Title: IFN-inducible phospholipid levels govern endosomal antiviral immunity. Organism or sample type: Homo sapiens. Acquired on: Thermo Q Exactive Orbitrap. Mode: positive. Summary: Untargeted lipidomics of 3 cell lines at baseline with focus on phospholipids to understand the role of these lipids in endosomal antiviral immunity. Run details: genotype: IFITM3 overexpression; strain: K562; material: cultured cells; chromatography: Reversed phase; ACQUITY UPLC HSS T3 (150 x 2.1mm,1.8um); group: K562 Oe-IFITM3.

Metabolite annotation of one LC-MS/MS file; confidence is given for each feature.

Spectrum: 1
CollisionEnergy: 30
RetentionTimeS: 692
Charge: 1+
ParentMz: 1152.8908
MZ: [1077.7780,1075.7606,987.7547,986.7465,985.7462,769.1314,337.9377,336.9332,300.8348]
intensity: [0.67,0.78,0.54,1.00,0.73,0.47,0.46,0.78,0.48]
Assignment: Not annotated.

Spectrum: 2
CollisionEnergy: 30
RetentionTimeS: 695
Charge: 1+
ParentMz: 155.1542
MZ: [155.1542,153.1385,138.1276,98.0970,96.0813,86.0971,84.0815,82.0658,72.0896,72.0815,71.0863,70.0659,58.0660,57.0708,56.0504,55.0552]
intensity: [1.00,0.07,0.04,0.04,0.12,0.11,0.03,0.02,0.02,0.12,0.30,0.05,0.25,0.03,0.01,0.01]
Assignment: The ion is C9H19N2+. Estimated probability 0.98.
Annotated peaks: 56.0504 C3H6N+ (loss of C6H13N); 57.0708 C4H9+ (loss of C5H10N2); 58.0660 C3H8N+ (loss of C6H11N); 70.0659 C4H8N+ (loss of C5H11N); 71.0863 C5H11+ (loss of C4H8N2); 72.0815 C4H10N+ (loss of C5H9N); 82.0658 C5H8N+ (loss of C4H11N); 84.0815 C5H10N+ (loss of C4H9N); 86.0971 C5H12N+ (loss of C4H7N); 96.0813 C6H10N+ (loss of C3H9N); 98.0970 C6H12N+ (loss of C3H7N); 138.1276 C9H16N+ (loss of NH3); 155.1542 precursor

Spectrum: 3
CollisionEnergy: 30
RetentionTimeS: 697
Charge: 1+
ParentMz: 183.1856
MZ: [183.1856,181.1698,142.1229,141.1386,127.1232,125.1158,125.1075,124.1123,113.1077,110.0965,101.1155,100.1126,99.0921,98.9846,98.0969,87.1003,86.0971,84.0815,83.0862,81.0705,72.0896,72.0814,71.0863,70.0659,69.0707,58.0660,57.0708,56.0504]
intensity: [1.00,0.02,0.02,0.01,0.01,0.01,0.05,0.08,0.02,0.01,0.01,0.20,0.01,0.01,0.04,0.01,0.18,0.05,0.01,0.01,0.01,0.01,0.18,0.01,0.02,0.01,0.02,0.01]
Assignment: The ion is C11H23N2+. Estimated probability 0.99.
Annotated peaks: 56.0504 C3H6N+; 57.0708 C4H9+; 58.0660 C3H8N+; 69.0707 C5H9+; 70.0659 C4H8N+; 71.0863 C5H11+; 72.0814 C4H10N+; 83.0862 C6H11+; 84.0815 C5H10N+ (loss of C6H13N); 86.0971 C5H12N+ (loss of C6H11N); 98.0969 C6H12N+ (loss of C5H11N); 99.0921 C5H11N2+ (loss of C6H12); 100.1126 C6H14N+ (loss of C5H9N); 113.1077 C6H13N2+ (loss of C5H10); 124.1123 C8H14N+ (loss of C3H9N); 125.1075 C7H13N2+ (loss of C4H10); 127.1232 C7H15N2+ (loss of C4H8); 141.1386 C8H17N2+ (loss of C3H6); 183.1856 precursor

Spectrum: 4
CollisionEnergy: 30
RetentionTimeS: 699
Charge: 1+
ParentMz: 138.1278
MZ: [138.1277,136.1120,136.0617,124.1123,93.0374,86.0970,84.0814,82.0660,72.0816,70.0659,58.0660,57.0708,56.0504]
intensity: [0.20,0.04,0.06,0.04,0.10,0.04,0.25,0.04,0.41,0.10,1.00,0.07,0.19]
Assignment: The ion is C9H16N+. Estimated probability 0.99.
Annotated peaks: 56.0504 C3H6N+ (loss of C6H10); 57.0708 C4H9+ (loss of C5H7N); 58.0660 C3H8N+ (loss of C6H8); 70.0659 C4H8N+ (loss of C5H8); 72.0816 C4H10N+ (loss of C5H6); 84.0814 C5H10N+ (loss of C4H6); 86.0970 C5H12N+ (loss of C4H4); 138.1277 precursor

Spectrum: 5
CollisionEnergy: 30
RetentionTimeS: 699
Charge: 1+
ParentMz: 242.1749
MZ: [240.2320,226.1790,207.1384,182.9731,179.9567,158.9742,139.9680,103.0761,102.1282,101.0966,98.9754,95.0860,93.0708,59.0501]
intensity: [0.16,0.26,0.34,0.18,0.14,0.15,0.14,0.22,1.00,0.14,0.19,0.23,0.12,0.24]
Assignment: The ion is C13H24NO3+. Estimated probability 0.96.
Annotated peaks: 59.0501 C3H7O+; 93.0708 C7H9+; 95.0860 C7H11+; 101.0966 C6H13O+; 103.0761 C5H11O2+; 207.1384 C13H19O2+ (loss of H2O + NH3)

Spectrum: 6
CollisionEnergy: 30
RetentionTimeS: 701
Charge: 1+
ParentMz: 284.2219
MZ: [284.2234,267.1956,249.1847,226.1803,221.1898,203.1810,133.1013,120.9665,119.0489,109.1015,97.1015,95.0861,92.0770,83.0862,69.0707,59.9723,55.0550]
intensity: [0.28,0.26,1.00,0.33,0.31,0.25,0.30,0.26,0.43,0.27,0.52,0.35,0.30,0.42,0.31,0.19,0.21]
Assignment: The ion is C16H30NO3+. Estimated probability 0.95.
Annotated peaks: 55.0550 C4H7+; 69.0707 C5H9+; 83.0862 C6H11+; 95.0861 C7H11+; 97.1015 C7H13+; 109.1015 C8H13+; 119.0489 C8H7O+; 133.1013 C10H13+; 203.1810 C15H23+ (loss of CH7NO3); 221.1898 C15H25O+ (loss of CH5NO2); 226.1803 C13H24NO2+ (loss of C3H6O); 249.1847 C16H25O2+ (loss of H2O + NH3); 267.1956 C16H27O3+ (loss of NH3); 284.2234 precursor

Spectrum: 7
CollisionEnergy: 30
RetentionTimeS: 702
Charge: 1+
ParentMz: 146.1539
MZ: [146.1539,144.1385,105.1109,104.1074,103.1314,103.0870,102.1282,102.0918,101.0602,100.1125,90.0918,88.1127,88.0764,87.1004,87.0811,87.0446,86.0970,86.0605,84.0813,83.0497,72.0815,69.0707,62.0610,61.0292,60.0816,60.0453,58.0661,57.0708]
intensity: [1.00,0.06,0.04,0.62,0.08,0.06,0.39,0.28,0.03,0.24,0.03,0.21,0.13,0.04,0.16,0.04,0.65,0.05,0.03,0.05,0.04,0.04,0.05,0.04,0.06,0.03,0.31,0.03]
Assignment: The ion is C8H20NO+. Class: Organonitrogen compounds. Estimated probability 0.93.
Annotated peaks: 57.0708 C4H9+ (loss of C4H11NO); 58.0661 C3H8N+ (loss of C5H12O); 60.0453 C2H6NO+ (loss of C6H14); 60.0816 C3H10N+ (loss of C5H10O); 62.0610 C2H8NO+ (loss of C6H12); 69.0707 C5H9+ (loss of C3H11NO); 72.0815 C4H10N+ (loss of C4H10O); 84.0813 C5H10N+ (loss of C3H10O); 86.0970 C5H12N+ (loss of C3H8O); 87.0811 C5H11O+ (loss of C3H9N); 88.0764 C4H10NO+ (loss of C4H10); 88.1127 C5H14N+ (loss of C3H6O); 90.0918 C4H12NO+ (loss of C4H8); 100.1125 C6H14N+ (loss of C2H6O); 102.0918 C5H12NO+ (loss of C3H8); 102.1282 C6H16N+ (loss of C2H4O); 104.1074 C5H14NO+ (loss of C3H6); 146.1539 precursor

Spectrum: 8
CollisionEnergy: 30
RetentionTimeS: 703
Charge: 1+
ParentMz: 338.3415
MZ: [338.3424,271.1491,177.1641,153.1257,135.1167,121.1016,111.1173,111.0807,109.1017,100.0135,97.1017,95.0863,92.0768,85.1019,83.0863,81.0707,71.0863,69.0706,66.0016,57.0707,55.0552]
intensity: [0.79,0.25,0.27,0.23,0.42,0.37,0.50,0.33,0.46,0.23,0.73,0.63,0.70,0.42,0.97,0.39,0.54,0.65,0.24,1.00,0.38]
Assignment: The ion is C22H44NO+. Estimated probability 1.00.
Annotated peaks: 55.0552 C4H7+; 57.0707 C4H9+; 69.0706 C5H9+; 71.0863 C5H11+; 81.0707 C6H9+; 83.0863 C6H11+; 85.1019 C6H13+; 95.0863 C7H11+; 97.1017 C7H13+; 109.1017 C8H13+; 111.0807 C7H11O+; 111.1173 C8H15+; 121.1016 C9H13+; 135.1167 C10H15+; 177.1641 C13H21+; 338.3424 precursor

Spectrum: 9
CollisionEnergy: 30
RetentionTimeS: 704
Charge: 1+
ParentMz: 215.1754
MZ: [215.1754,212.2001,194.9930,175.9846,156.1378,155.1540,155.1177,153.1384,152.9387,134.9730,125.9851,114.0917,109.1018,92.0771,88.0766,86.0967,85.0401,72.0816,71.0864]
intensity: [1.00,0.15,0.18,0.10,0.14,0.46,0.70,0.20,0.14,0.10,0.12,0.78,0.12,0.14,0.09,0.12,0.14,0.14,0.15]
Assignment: C11H23N2O2+; most likely C11H22N2O2 as [M+H]+. No structure assigned. Estimated probability 0.94.
Structure candidates for C11H22N2O2 [M+H]+, most likely first: 11% CC(=O)CC(C)NCCCCNC(C)=O; 6% N-(4-acetamidobutyl)pentanamide, CCCCC(=O)NCCCCNC(C)=O (in silico); 83% none of these
Annotated peaks: 71.0864 C5H11+; 72.0816 C4H10N+; 85.0401 C3H5N2O+; 86.0967 C5H12N+; 88.0766 C4H10NO+; 109.1018 C8H13+; 114.0917 C6H12NO+; 153.1384 C9H17N2+ (loss of C2H6O2); 155.1177 C8H15N2O+ (loss of C3H8O); 155.1540 C9H19N2+ (loss of C2H4O2); 156.1378 C9H18NO+ (loss of C2H5NO); 215.1754 precursor

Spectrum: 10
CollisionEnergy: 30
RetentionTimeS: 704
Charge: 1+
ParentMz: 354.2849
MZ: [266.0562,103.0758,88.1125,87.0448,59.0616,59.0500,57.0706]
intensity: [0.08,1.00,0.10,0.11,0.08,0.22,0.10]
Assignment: C17H40NO6+; most likely C17H36O6 as [M+NH4]+. No structure assigned. Class: Organooxygen compounds. Estimated probability 0.92.
Structure candidates for C17H36O6 [M+NH4]+, most likely first: 40% CCCCOCCOCCOCOCCOCCOCCCC; 60% none of these
Annotated peaks: 57.0706 C4H9+; 59.0500 C3H7O+; 87.0448 C4H7O2+; 103.0758 C5H11O2+

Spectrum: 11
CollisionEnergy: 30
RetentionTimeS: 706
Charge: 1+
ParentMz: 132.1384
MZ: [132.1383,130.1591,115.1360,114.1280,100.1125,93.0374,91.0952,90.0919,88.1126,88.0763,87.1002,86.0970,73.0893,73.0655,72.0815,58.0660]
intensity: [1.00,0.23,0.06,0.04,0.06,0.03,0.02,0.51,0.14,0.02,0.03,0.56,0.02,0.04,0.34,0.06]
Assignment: The ion is C7H18NO+. Class: Organonitrogen compounds. Estimated probability 1.00.
Annotated peaks: 58.0660 C3H8N+ (loss of C4H10O); 72.0815 C4H10N+ (loss of C3H8O); 73.0655 C4H9O+ (loss of C3H9N); 86.0970 C5H12N+ (loss of C2H6O); 88.0763 C4H10NO+ (loss of C3H8); 88.1126 C5H14N+ (loss of C2H4O); 90.0919 C4H12NO+ (loss of C3H6); 100.1125 C6H14N+ (loss of CH4O); 114.1280 C7H16N+ (loss of H2O); 132.1383 precursor

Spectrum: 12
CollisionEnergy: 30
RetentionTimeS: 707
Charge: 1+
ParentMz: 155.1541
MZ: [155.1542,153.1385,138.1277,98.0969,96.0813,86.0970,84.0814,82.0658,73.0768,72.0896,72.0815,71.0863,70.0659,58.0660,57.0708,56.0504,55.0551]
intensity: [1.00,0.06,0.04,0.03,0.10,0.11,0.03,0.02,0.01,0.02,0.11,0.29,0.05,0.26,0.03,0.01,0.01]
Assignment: The ion is C9H19N2+. Estimated probability 0.98.
Annotated peaks: 56.0504 C3H6N+ (loss of C6H13N); 57.0708 C4H9+ (loss of C5H10N2); 58.0660 C3H8N+ (loss of C6H11N); 70.0659 C4H8N+ (loss of C5H11N); 71.0863 C5H11+ (loss of C4H8N2); 72.0815 C4H10N+ (loss of C5H9N); 82.0658 C5H8N+ (loss of C4H11N); 84.0814 C5H10N+ (loss of C4H9N); 86.0970 C5H12N+ (loss of C4H7N); 96.0813 C6H10N+ (loss of C3H9N); 98.0969 C6H12N+ (loss of C3H7N); 138.1277 C9H16N+ (loss of NH3); 155.1542 precursor
